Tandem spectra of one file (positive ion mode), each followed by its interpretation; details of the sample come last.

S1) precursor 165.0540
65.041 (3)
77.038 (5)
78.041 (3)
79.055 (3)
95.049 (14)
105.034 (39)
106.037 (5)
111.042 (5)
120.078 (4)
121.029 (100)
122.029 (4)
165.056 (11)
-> The ion is C9H9O3+. (p = 0.99). Retention 5.2 min.
Assigned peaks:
165.056 C9H9O3+ (precursor)
121.029 C7H5O2+
105.034 C7H5O+
95.049 C6H7O+
77.038 C6H5+

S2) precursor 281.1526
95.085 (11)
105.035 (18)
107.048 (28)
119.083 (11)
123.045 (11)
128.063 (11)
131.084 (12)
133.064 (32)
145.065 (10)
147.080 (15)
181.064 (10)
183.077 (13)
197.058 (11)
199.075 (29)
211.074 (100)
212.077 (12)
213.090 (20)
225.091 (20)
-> Likely formula C19H20O2 ([M+H]+, ion C19H21O2+). (p = 0.90). Retention 5.1 min.
Chance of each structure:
Oc1ccc2cc1Oc1ccc(cc1)CCCC=CCC2 as [M+H]+, p=0.45
Acerogenin B, Oc1ccc2cc1Oc1ccc(cc1)CCCCC(O)CC2 as [M+H-H2O]+, p=0.03
other, p=0.52
Assigned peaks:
225.091 C15H13O2+
213.090 C14H13O2+
211.074 C14H11O2+
199.075 C13H11O2+
181.064 C13H9O+
147.080 C10H11O+
145.065 C10H9O+
133.064 C9H9O+
131.084 C10H11+
123.045 C7H7O2+
107.048 C7H7O+
105.035 C7H5O+
95.085 C7H11+

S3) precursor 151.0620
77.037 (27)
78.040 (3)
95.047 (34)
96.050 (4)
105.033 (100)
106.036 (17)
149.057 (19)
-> Likely formula C6H6N4O ([M+H]+, ion C6H7N4O+). (p = 0.91). Retention 6.0 min.

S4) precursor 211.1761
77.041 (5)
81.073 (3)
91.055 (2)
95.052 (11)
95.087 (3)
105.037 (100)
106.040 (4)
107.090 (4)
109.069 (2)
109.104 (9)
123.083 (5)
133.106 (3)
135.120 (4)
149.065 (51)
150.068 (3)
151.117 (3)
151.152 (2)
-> Not annotated. Retention 4.1 min.

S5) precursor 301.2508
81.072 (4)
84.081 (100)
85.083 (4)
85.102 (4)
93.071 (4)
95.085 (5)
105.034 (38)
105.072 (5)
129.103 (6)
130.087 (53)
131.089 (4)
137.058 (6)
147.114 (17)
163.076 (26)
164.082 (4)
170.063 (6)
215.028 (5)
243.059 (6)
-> Level 3: C16H32N2O3 | [M+H]+ | Lys-C10:0 or isomer | CCCCCCCCCC(=O)NC(CCCCN)C(=O)O. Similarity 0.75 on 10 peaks. Retention 4.6 min.
Assigned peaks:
147.114 C6H15N2O2+
130.087 C6H12NO2+
129.103 C6H13N2O+
95.085 C7H11+
85.102 C6H13+
84.081 C5H10N+
81.072 C6H9+

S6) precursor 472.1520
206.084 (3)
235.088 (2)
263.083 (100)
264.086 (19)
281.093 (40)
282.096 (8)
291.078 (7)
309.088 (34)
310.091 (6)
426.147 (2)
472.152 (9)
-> Likely formula C26H21N3O6 ([M+H]+, ion C26H22N3O6+). (p = 0.91). Retention 4.7 min.
Chance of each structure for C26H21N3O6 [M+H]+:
O=C(NC(Cc1ccc(O)cc1)C(=O)O)c1cc2c([nH]c3ccccc32)c(-c2ccc(CO)o2)n1 (in silico), p=0.21
other, p=0.79
Assigned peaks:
472.152 C26H22N3O6+ (precursor)
309.088 C17H13N2O4+
291.078 C17H11N2O3+
281.093 C16H13N2O3+
263.083 C16H11N2O2+

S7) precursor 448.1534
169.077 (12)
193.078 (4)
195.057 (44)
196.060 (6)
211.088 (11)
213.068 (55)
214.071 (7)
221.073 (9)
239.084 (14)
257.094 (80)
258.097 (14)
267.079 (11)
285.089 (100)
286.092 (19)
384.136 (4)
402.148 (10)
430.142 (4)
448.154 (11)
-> Likely formula C24H21N3O6 ([M+H]+, ion C24H22N3O6+). (p = 0.99). Retention 4.5 min.
Assigned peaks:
448.154 C24H22N3O6+ (precursor)
430.142 C24H20N3O5+
402.148 C23H20N3O4+
257.094 C14H13N2O3+
239.084 C14H11N2O2+
221.073 C14H9N2O+
213.068 C12H9N2O2+
211.088 C13H11N2O+
195.057 C12H7N2O+
193.078 C13H9N2+
169.077 C11H9N2+

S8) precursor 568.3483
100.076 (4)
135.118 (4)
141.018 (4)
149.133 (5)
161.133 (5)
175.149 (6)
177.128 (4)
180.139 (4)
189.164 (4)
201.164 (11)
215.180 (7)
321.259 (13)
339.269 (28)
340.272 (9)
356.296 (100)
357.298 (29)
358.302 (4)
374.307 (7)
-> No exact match. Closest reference: 23-carboxy-7-hydroxy-24-norcholan-3-yl b-D-glucopyranosiduronic acid, CC(CCC(=O)O)C1CCC2C3C(O)CC4CC(OC5OC(C(=O)O)C(O)C(O)C5O)CCC4(C)C3CCC12C ([M+H]+ 569.3320), shifted by -0.9840 (+HN -O). That gives C30H49NO9 ([M+H]+). Reads as O replaced by NH (such as acid to amide). Treat the relationship as a lead only. Retention 4.8 min.
Assigned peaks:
356.296 C24H38NO+
339.269 C24H35O+
215.180 C16H23+
201.164 C15H21+
189.164 C14H21+
180.139 C11H18NO+
177.128 C12H17O+
175.149 C13H19+
161.133 C12H17+
149.133 C11H17+
141.018 C6H5O4+
135.118 C10H15+

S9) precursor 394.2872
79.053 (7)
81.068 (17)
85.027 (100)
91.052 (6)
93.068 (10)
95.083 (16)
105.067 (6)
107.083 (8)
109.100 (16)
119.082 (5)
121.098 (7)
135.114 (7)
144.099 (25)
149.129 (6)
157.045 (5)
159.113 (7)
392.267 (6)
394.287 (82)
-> No confident match or formula. Retention 5.9 min.

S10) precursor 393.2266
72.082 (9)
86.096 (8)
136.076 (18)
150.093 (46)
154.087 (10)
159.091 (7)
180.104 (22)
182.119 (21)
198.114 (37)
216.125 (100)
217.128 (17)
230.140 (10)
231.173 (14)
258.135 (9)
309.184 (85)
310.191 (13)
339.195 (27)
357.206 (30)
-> Likely formula C17H32N2O8 ([M+H]+, ion C17H33N2O8+). Class: Carboxylic acids and derivatives. (p = 0.96). Retention 1.3 min.
Assigned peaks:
357.206 C17H29N2O6+
339.195 C17H27N2O5+
309.184 C16H25N2O4+
258.135 C12H20NO5+
231.173 C11H23N2O3+
230.140 C11H20NO4+
216.125 C10H18NO4+
198.114 C10H16NO3+
182.119 C10H16NO2+
180.104 C10H14NO2+
159.091 C10H11N2+
154.087 C8H12NO2+
150.093 C9H12NO+
136.076 C8H10NO+
86.096 C5H12N+
72.082 C4H10N+

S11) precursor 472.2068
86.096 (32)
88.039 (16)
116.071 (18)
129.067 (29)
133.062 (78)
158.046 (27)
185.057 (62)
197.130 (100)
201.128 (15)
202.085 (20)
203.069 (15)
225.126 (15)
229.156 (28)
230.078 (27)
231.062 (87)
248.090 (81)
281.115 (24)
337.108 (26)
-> Likely formula C19H29N5O9 ([M+H]+, ion C19H30N5O9+). (p = 0.92). Retention 1.1 min.
Assigned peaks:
231.062 C8H11N2O6+
230.078 C8H12N3O5+
229.156 C11H21N2O3+
225.126 C11H17N2O3+
203.069 C7H11N2O5+
201.128 C14H17O+
197.130 C10H17N2O2+
185.057 C7H9N2O4+
133.062 C4H9N2O3+
129.067 C5H9N2O2+
116.071 C5H10NO2+
88.039 C3H6NO2+
86.096 C5H12N+

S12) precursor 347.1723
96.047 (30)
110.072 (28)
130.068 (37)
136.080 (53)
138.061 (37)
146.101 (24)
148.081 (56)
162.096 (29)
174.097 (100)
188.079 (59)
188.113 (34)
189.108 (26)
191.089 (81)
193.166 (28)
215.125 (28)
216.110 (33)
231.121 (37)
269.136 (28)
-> Not annotated. Retention 4.3 min.

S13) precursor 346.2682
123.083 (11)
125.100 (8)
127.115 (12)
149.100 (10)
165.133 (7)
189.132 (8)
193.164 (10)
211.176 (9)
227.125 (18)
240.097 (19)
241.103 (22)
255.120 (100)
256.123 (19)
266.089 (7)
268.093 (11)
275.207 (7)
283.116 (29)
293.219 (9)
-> Unknown. Retention 4.3 min.

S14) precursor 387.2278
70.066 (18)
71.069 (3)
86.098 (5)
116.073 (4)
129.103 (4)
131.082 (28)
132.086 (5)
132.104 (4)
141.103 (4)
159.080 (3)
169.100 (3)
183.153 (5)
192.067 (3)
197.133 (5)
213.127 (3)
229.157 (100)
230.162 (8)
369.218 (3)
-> Likely formula C17H30N4O6 ([M+H]+, ion C17H31N4O6+). Class: Polypeptides. (p = 0.98). Retention 1.7 min.
Chance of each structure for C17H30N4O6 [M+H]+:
CC(C)CC(NC(=O)C1CCCN1C(=O)C(C)NC(=O)C(N)CO)C(=O)O (in silico), p=0.05
CCC(C)C(NC(=O)C1CCCN1C(=O)C(C)NC(=O)C(N)CO)C(=O)O (in silico), p=0.05
other, p=0.90
Assigned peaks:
197.133 C15H17+
131.082 C5H11N2O2+
129.103 C6H13N2O+
86.098 C5H12N+
70.066 C4H8N+

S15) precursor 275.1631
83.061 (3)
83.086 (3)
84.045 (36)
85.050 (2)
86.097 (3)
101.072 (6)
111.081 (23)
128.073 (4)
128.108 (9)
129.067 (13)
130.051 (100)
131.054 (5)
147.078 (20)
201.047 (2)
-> Likely formula C12H22N2O5 ([M+H]+, ion C12H23N2O5+). Class: Carboxylic acids and derivatives. (p = 0.98). Retention 1.5 min.
Assigned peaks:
147.078 C5H11N2O3+
130.051 C5H8NO3+
129.067 C5H9N2O2+
128.108 C7H14NO+
128.073 C6H10NO2+
111.081 C7H11O+
101.072 C4H9N2O+
84.045 C4H6NO+

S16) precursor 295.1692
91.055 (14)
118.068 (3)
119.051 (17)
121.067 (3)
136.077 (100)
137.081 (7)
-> [M+H]+ of C15H22N2O4: H-Tyr-Leu-OH, CC(C)CC(NC(=O)C(N)Cc1ccc(O)cc1)C(=O)O, or an isomer much like it. Class: Carboxylic acids and derivatives. (p = 0.95). Retention 2.0 min.
Chance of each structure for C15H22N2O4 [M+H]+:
H-Tyr-Leu-OH, CC(C)CC(NC(=O)C(N)Cc1ccc(O)cc1)C(=O)O, p=0.41
H-Tyr-Ile-OH, CCC(C)C(NC(=O)C(N)Cc1ccc(O)cc1)C(=O)O, p=0.09
other, p=0.50
Assigned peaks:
136.077 C8H10NO+
119.051 C8H7O+
91.055 C7H7+

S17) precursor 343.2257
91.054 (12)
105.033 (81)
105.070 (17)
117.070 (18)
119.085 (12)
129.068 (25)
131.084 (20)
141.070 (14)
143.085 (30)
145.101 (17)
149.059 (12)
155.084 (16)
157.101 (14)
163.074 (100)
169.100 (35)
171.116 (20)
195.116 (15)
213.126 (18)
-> The ion is C22H31O3+. (p = 0.99). Retention 5.1 min.
Assigned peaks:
213.126 C15H17O+
195.116 C15H15+
171.116 C13H15+
169.100 C13H13+
163.074 C10H11O2+
157.101 C12H13+
149.059 C9H9O2+
145.101 C11H13+
143.085 C11H11+
141.070 C11H9+
119.085 C9H11+
117.070 C9H9+
105.070 C8H9+
105.033 C7H5O+
91.054 C7H7+

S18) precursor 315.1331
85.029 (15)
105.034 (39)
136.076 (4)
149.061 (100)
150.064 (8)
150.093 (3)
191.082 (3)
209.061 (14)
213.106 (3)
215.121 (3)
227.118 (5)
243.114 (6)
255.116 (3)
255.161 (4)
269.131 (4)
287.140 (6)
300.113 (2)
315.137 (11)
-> Likely formula C17H18N2O4 ([M+H]+, ion C17H19N2O4+). (p = 0.83). Retention 4.6 min.
Assigned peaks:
315.137 C17H19N2O4+ (precursor)
287.140 C16H19N2O3+
243.114 C14H15N2O2+
227.118 C14H15N2O+
209.061 C14H9O2+
149.061 C9H9O2+
136.076 C8H10NO+
105.034 C7H5O+
85.029 C4H5O2+

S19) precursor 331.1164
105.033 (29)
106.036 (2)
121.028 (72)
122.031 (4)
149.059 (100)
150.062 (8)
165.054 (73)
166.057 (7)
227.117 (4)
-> Likely formula C18H18O6 ([M+H]+, ion C18H19O6+). Class: Benzene and substituted derivatives. (p = 1.00). Retention 5.2 min.
Chance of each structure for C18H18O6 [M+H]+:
O=C(OCCOCCOC(=O)c1ccc(O)cc1)c1ccccc1 (in silico), p=0.17
O=C(OCCOCCOC(=O)c1ccccc1O)c1ccccc1 (in silico), p=0.06
other, p=0.77
Assigned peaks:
165.054 C9H9O3+
149.059 C9H9O2+
121.028 C7H5O2+
105.033 C7H5O+

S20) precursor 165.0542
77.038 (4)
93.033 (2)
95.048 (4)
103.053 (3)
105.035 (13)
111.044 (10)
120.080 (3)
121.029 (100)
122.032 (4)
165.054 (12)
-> The ion is C9H9O3+. (p = 0.99). Retention 5.1 min.
Assigned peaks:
165.054 C9H9O3+ (precursor)
121.029 C7H5O2+
111.044 C6H7O2+
105.035 C7H5O+

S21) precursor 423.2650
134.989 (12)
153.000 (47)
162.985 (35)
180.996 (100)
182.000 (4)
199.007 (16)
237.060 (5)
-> Not annotated. Retention 7.5 min.

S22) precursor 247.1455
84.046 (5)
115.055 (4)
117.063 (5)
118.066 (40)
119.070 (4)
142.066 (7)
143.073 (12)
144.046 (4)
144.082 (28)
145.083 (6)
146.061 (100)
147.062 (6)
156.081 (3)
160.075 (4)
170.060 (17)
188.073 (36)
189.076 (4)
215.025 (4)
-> The ion is C14H19N2O2+. (p = 1.00). Retention 1.4 min.
Assigned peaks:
188.073 C11H10NO2+
170.060 C11H8NO+
146.061 C9H8NO+
144.082 C10H10N+
142.066 C10H8N+
118.066 C8H8N+
115.055 C9H7+
84.046 C4H6NO+

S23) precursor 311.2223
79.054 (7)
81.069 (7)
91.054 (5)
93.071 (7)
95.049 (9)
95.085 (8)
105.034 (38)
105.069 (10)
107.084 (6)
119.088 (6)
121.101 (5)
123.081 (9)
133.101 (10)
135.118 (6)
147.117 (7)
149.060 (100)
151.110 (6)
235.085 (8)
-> The ion is C18H31O4+. (p = 0.99). Retention 4.9 min.
Assigned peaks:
149.060 C9H9O2+
147.117 C11H15+
135.118 C10H15+
133.101 C10H13+
123.081 C8H11O+
121.101 C9H13+
119.088 C9H11+
107.084 C8H11+
105.069 C8H9+
105.034 C7H5O+
95.085 C7H11+
95.049 C6H7O+
93.071 C7H9+
91.054 C7H7+
81.069 C6H9+
79.054 C6H7+

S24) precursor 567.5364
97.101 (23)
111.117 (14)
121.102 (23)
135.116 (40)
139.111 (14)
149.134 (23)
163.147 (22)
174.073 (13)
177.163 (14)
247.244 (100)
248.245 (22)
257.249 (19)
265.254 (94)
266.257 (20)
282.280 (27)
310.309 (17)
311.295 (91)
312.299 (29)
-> The ion is C36H71O4+. Class: Fatty Acyls. (p = 0.99). Retention 10.0 min.
Assigned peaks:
311.295 C20H39O2+
265.254 C18H33O+
257.249 C16H33O2+
247.244 C18H31+
177.163 C13H21+
163.147 C12H19+
149.134 C11H17+
139.111 C9H15O+
135.116 C10H15+
121.102 C9H13+
111.117 C8H15+
97.101 C7H13+

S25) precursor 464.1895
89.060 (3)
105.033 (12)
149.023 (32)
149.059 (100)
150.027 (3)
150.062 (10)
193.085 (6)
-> Likely formula C23H26O9 ([M+NH4]+, ion C23H30NO9+). Class: Benzene and substituted derivatives. (p = 0.99). Retention 5.1 min.
Chance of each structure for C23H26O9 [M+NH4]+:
O=C(OCCOCCOC(=O)c1ccccc1C(=O)OCCOCCO)c1ccccc1 (in silico), p=0.23
other, p=0.77
Assigned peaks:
193.085 C11H13O3+
149.059 C9H9O2+
149.023 C8H5O3+
105.033 C7H5O+

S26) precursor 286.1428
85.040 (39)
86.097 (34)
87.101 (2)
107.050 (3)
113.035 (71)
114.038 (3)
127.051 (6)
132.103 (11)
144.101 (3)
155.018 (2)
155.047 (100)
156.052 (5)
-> Likely formula C12H19N3O5 ([M+H]+, ion C12H20N3O5+). Class: Carboxylic acids and derivatives. (p = 0.95). Retention 1.4 min.
Chance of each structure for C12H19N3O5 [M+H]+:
CC(C)CC(NC(=O)CCN1CC(O)=NC1=O)C(=O)O (in silico), p=0.11
other, p=0.89
Assigned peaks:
155.047 C6H7N2O3+
132.103 C6H14NO2+
127.051 C5H7N2O2+
113.035 C4H5N2O2+
86.097 C5H12N+
85.040 C3H5N2O+

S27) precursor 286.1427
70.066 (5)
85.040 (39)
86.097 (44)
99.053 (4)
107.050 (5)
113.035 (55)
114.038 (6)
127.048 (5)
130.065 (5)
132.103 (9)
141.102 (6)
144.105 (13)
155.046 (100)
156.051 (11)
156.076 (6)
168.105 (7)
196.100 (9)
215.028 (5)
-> Likely formula C12H19N3O5 ([M+H]+, ion C12H20N3O5+). (p = 0.93). Retention 1.4 min.
Chance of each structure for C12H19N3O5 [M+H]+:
CC(C)CC(NC(=O)CCN1CC(O)=NC1=O)C(=O)O (in silico), p=0.11
other, p=0.89
Assigned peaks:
196.100 C10H14NO3+
156.076 C6H10N3O2+
155.046 C6H7N2O3+
141.102 C7H13N2O+
132.103 C6H14NO2+
130.065 C9H8N+
113.035 C4H5N2O2+
107.050 C7H7O+
86.097 C5H12N+
85.040 C3H5N2O+
70.066 C4H8N+

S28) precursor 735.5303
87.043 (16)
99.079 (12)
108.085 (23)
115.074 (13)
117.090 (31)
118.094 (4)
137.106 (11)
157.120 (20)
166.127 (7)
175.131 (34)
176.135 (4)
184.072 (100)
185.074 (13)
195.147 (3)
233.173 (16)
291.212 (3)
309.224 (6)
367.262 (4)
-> No confident match or formula. Retention 9.4 min.

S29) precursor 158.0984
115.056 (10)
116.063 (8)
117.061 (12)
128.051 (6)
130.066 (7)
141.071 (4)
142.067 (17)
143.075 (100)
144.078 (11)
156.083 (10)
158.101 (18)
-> The ion is C11H12N+. Possibly formed in the source. (p = 1.00). Retention 1.8 min.
Assigned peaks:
142.067 C10H8N+
130.066 C9H8N+
128.051 C9H6N+
115.056 C9H7+

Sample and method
Source: Homo sapiens
MS platform: maXis
Preparation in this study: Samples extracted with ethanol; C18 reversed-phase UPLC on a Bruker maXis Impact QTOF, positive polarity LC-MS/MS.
Clinical group: healthy late preterm infant
Material: feces
Method: C18 RP-UPLC maXis Impact positive mode
